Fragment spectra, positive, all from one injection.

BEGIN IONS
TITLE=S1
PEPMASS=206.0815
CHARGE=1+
89.039 20
92.049 21
109.062 22
115.055 60 C9H7+ (loss of C2H5NO3)
117.059 76
118.065 999 C8H8N+ (loss of C3H4O3)
120.079 28
130.065 962 C9H8N+ indolylmethyl (quinolinium)
131.073 174 C9H9N+•
132.081 263 C9H10N+ (loss of C2H2O3)
142.065 164 C10H8N+ (loss of CH2O2 + H2O)
143.073 203 C10H9N+•
144.081 256 C10H10N+ (loss of CH2O3)
145.013 29
146.060 554 C9H8NO+ (loss of C2H4O2)
160.075 207 C10H10NO+ (loss of CH2O2)
160.112 41
170.061 728 C11H8NO+ (loss of 2 H2O)
188.071 309 C11H10NO2+ (loss of H2O)
206.081 51 C11H12NO3+ (precursor)
END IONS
Putatively Indolelactic acid (C11H11NO3, [M+H]+): O=C(O)C(O)Cc1c[nH]c2ccccc12 Stereochemistry is not determined. Class: Indoles and derivatives.

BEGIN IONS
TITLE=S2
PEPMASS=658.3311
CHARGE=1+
157.109 6
211.108 5
216.094 5
432.218 5
513.281 5
553.282 8
603.784 5
612.320 13
613.310 15 C38H38FN6O+ (loss of CH3NO)
614.337 13 C38H41FN7+ (loss of CO2)
628.320 15 C38H39FN7O+ (loss of CH2O)
629.316 11
630.333 157 C38H41FN7O+ (loss of CO)
630.412 7
631.334 28
640.321 44 C39H39FN7O+ (loss of H2O)
641.318 14
658.329 999 C39H41FN7O2+ (precursor)
END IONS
Level 4: C39H40FN7O2 | [M+H]+.

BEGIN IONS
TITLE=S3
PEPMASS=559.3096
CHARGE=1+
70.066 39 C4H8N+
72.081 40 C4H10N+
86.096 54 C5H12N+
155.082 140 C7H11N2O2+
165.938 10
193.083 22
201.124 23 C9H17N2O3+
213.158 25
226.153 55 C9H18N6O+•
227.156 9
252.166 13
254.150 354 C12H20N3O3+
255.153 27
268.161 11
270.183 10
278.147 20
296.164 14
300.194 11
306.163 34
339.237 90 C16H35O7+
341.183 17
355.199 11
367.234 224 C18H31N4O4+
368.236 25
391.235 9
405.230 13
408.258 9
419.222 10
426.268 13
436.256 31 C21H34N5O5+
454.265 114 C21H36N5O6+
462.255 11
523.286 19 C24H39N6O7+ (loss of 2 H2O)
524.278 8
541.298 33 C24H41N6O8+ (loss of H2O)
559.308 999 C24H43N6O9+ (precursor)
END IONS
C24H43N6O9+; most likely C24H42N6O9 as [M+H]+. No structure assigned. (p = 0.94).
Candidates for C24H42N6O9 [M+H]+, with the chance of each: CC(C)CC(NC(=O)C(NC(=O)CNC(=O)C1CCCN1)C(C)C)C(=O)NC(CO)C(=O)NC(CO)C(=O)O 0.23 | CCC(C)C(NC(=O)C(NC(=O)CNC(=O)C1CCCN1)C(C)C)C(=O)NC(CO)C(=O)NC(CO)C(=O)O (in silico) 0.04 | other 0.73

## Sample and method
Species: Homo sapiens
Instrument: 6545 Q-TOF LC/MS
Dose: 30 uL injection
Data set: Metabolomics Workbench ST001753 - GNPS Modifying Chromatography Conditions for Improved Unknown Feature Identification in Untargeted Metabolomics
